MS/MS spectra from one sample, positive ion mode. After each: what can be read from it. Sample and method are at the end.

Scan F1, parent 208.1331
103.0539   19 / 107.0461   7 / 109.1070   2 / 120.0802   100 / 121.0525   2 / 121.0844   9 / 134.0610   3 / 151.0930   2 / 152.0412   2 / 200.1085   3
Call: Composition C12H18NO2+; not identified further. Class: Carboxylic acids and derivatives. Observed at 187 s.
Fragment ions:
103.0539 = C8H7+ (loss of C4H11NO2)
120.0802 = C8H10N+ (loss of C4H8O2)

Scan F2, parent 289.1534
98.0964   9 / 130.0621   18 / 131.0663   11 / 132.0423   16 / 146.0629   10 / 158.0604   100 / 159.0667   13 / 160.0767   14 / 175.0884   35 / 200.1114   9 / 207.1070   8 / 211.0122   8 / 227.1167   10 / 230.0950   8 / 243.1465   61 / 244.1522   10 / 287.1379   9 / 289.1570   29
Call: Ion C16H21N2O3+, likely [M+H]+ of C16H20N2O3; structure open. Observed at 190 s.
Fragment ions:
98.0964 = C6H12N+ (loss of C10H9NO3)
158.0604 = C10H8NO+ (loss of C6H13NO2)
227.1167 = C14H15N2O+ (loss of C2H6O2)
243.1465 = C15H19N2O+ (loss of CH2O2)
289.1570 = C16H21N2O3+ precursor
Candidates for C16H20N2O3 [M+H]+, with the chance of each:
CC(C)CC1NC(C(=O)O)CC12C(=O)Nc1ccccc12 (in silico) (18%)
something else (82%)

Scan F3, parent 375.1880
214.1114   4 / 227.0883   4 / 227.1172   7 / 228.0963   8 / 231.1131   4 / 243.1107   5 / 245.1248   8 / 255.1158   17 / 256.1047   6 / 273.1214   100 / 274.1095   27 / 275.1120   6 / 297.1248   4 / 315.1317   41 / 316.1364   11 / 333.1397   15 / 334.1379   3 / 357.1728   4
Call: Composition C20H27N2O5+; not identified further. Observed at 203 s.
Fragment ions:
227.1172 = C14H15N2O+ (loss of C6H12O4)
243.1107 = C14H15N2O2+ (loss of C6H12O3)
273.1214 = C15H17N2O3+ (loss of C5H10O2)
315.1317 = C17H19N2O4+ (loss of C3H8O)

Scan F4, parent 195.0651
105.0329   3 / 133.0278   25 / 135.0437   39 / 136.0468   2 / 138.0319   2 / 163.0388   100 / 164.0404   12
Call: Ion C10H11O4+, likely [M+H]+ of C10H10O4; structure open. Observed at 243 s.
Fragment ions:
133.0278 = C8H5O2+ (loss of C2H6O2)
135.0437 = C8H7O2+ (loss of C2H4O2)
163.0388 = C9H7O3+ (loss of CH4O)
Candidates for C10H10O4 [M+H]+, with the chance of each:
Dimethyl phthalate, COC(=O)c1ccccc1C(=O)OC (39%)
something else (61%)

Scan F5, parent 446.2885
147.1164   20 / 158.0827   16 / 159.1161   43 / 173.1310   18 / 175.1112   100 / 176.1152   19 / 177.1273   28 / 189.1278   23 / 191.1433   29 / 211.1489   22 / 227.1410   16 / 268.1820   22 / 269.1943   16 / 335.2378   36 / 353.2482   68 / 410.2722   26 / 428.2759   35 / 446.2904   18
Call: Level 3: related to the [M+H-2H2O]+ ion of glycohyocholic acid, CC(CCC(=O)NCC(=O)O)C1CCC2C3C(O)C(O)C4CC(O)CCC4(C)C3CCC12C, with +O (+15.9949 Da). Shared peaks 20, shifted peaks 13. That gives C26H40NO5+. The scaffold is a hypothesis. Observed at 250 s.
Fragment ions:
147.1164 = C11H15+
159.1161 = C12H15+
173.1310 = C13H17+
175.1112 = C12H15O+
177.1273 = C12H17O+
189.1278 = C13H17O+
191.1433 = C13H19O+
211.1489 = C16H19+
227.1410 = C16H19O+
335.2378 = C24H31O+ (loss of C2H9NO4)
353.2482 = C24H33O2+ (loss of C2H7NO3)
428.2759 = C26H38NO4+ (loss of H2O)
446.2904 = C26H40NO5+ precursor

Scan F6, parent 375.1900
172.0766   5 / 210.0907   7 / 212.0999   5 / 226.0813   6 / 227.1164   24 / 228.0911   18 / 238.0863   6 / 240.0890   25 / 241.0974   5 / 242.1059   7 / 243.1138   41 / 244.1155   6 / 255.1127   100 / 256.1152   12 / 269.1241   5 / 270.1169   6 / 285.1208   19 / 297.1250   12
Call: Ion C20H27N2O5+, likely [M+H]+ of C20H26N2O5; structure open. Observed at 261 s.
Fragment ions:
172.0766 = C11H10NO+
210.0907 = C14H12NO+ (loss of C6H15NO4)
227.1164 = C14H15N2O+ (loss of C6H12O4)
241.0974 = C14H13N2O2+ (loss of C6H14O3)
243.1138 = C14H15N2O2+ (loss of C6H12O3)
255.1127 = C15H15N2O2+ (loss of C5H12O3)
285.1208 = C16H17N2O3+ (loss of C4H10O2)
297.1250 = C17H17N2O3+ (loss of C3H10O2)

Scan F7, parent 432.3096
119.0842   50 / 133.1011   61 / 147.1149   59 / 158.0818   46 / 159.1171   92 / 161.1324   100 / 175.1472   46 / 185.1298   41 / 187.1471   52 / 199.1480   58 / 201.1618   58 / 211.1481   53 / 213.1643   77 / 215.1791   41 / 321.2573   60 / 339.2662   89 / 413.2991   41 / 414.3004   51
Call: Composition C26H42NO4+; not identified further. Class: Steroids and steroid derivatives. May be an in-source fragment. Observed at 277 s.
Fragment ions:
119.0842 = C9H11+
133.1011 = C10H13+
158.0818 = C7H12NO3+
159.1171 = C12H15+
161.1324 = C12H17+
175.1472 = C13H19+
187.1471 = C14H19+
199.1480 = C15H19+
201.1618 = C15H21+
211.1481 = C16H19+
213.1643 = C16H21+
215.1791 = C16H23+
321.2573 = C24H33+ (loss of C2H9NO4)
339.2662 = C24H35O+ (loss of C2H7NO3)
414.3004 = C26H40NO3+ (loss of H2O)

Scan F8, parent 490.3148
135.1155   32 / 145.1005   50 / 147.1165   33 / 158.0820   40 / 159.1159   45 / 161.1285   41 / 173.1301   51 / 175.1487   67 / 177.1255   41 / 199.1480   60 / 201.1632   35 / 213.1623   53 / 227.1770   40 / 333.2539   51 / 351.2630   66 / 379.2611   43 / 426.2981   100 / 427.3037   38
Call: Composition C28H44NO6+; not identified further. Observed at 317 s.
Fragment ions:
135.1155 = C10H15+
145.1005 = C11H13+
147.1165 = C11H15+
158.0820 = C7H12NO3+
159.1159 = C12H15+
175.1487 = C13H19+
177.1255 = C12H17O+
199.1480 = C15H19+
201.1632 = C15H21+
213.1623 = C16H21+
227.1770 = C17H23+
333.2539 = C25H33+ (loss of C3H11NO6)
379.2611 = C26H35O2+ (loss of C2H9NO4)
426.2981 = C27H40NO3+ (loss of CH2O2 + H2O)

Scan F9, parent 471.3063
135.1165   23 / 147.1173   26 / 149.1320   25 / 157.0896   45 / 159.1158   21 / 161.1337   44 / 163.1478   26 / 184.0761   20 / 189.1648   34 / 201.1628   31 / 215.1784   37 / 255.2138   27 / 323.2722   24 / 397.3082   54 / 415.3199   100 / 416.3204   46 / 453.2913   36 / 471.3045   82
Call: Composition C27H44NaO5+; not identified further. This ion alone may not settle the call. Observed at 331 s.
Fragment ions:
135.1165 = C10H15+
147.1173 = C11H15+
149.1320 = C11H17+
159.1158 = C12H15+
163.1478 = C12H19+
189.1648 = C14H21+
201.1628 = C15H21+
215.1784 = C16H23+
471.3045 = C27H44NaO5+ precursor

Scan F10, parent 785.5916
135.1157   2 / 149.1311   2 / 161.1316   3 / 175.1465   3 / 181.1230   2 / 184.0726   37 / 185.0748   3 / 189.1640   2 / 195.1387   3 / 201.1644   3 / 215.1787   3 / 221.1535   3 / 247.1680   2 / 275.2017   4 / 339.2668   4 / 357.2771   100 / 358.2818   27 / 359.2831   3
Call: C24H40O4, seen as [2M+H]+. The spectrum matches ChenoDeoxyCholic acid, CC(CCC(=O)O)C1CCC2C3C(O)CC4CC(O)CCC4(C)C3CCC12C (MSI level 2). Could also be Hyodeoxycholic acid (CC(CCC(=O)O)C1CCC2C3CC(O)C4CC(O)CCC4(C)C3CCC12C). Observed at 336 s.
Fragment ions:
135.1157 = C10H15+
149.1311 = C11H17+
161.1316 = C12H17+
175.1465 = C13H19+
181.1230 = C11H17O2+
189.1640 = C14H21+
195.1387 = C12H19O2+
201.1644 = C15H21+
215.1787 = C16H23+
221.1535 = C14H21O2+
247.1680 = C16H23O2+
275.2017 = C18H27O2+
339.2668 = C24H35O+
357.2771 = C24H37O2+

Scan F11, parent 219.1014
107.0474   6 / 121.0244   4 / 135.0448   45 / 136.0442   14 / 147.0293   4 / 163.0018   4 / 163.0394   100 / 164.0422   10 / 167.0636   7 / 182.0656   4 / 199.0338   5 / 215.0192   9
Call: Composition C13H15O3+; not identified further. Observed at 398 s.
Fragment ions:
107.0474 = C7H7O+ (loss of C6H8O2)
135.0448 = C8H7O2+ (loss of C5H8O)
163.0394 = C9H7O3+ (loss of C4H8)

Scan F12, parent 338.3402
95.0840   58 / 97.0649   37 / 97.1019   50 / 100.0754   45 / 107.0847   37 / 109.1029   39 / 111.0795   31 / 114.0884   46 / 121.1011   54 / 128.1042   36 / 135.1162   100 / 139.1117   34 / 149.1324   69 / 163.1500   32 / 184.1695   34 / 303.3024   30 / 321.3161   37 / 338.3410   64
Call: Ion C22H44NO+, likely [M+H]+ of C22H43NO; structure open. Class: Fatty Acyls. Observed at 497 s.
Fragment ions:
95.0840 = C7H11+
97.0649 = C6H9O+
97.1019 = C7H13+
100.0754 = C5H10NO+
107.0847 = C8H11+
111.0795 = C7H11O+
121.1011 = C9H13+
135.1162 = C10H15+
139.1117 = C9H15O+ (loss of C13H29N)
149.1324 = C11H17+ (loss of C11H27NO)
184.1695 = C11H22NO+ (loss of C11H22)
303.3024 = C22H39+ (loss of H2O + NH3)
321.3161 = C22H41O+ (loss of NH3)
338.3410 = C22H44NO+ precursor

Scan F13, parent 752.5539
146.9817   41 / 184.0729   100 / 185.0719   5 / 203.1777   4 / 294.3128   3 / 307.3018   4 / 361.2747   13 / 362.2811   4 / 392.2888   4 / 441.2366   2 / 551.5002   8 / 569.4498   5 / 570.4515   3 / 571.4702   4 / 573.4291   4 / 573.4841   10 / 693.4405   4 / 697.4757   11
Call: Composition C43H79NO7P+; not identified further. Class: Glycerophospholipids. Observed at 524 s.
Fragment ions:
184.0729 = C5H15NO4P+
203.1777 = C15H23+
361.2747 = C23H37O3+
551.5002 = C35H67O4+
571.4702 = C37H63O4+ (loss of C6H16NO3P)
573.4841 = C37H65O4+ (loss of C6H14NO3P)

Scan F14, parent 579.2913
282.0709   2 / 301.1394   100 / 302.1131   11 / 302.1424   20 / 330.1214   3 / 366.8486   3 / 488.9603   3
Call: Composition C32H44NaO8+; not identified further. Observed at 760 s.
Fragment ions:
301.1394 = C16H22NaO4+

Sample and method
Source given for the study: animalia
Mass spectrometer: maXis
Preparation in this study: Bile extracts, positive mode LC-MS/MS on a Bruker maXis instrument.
Material: bile
Method: positive mode LC-MS/MS, maXis
Data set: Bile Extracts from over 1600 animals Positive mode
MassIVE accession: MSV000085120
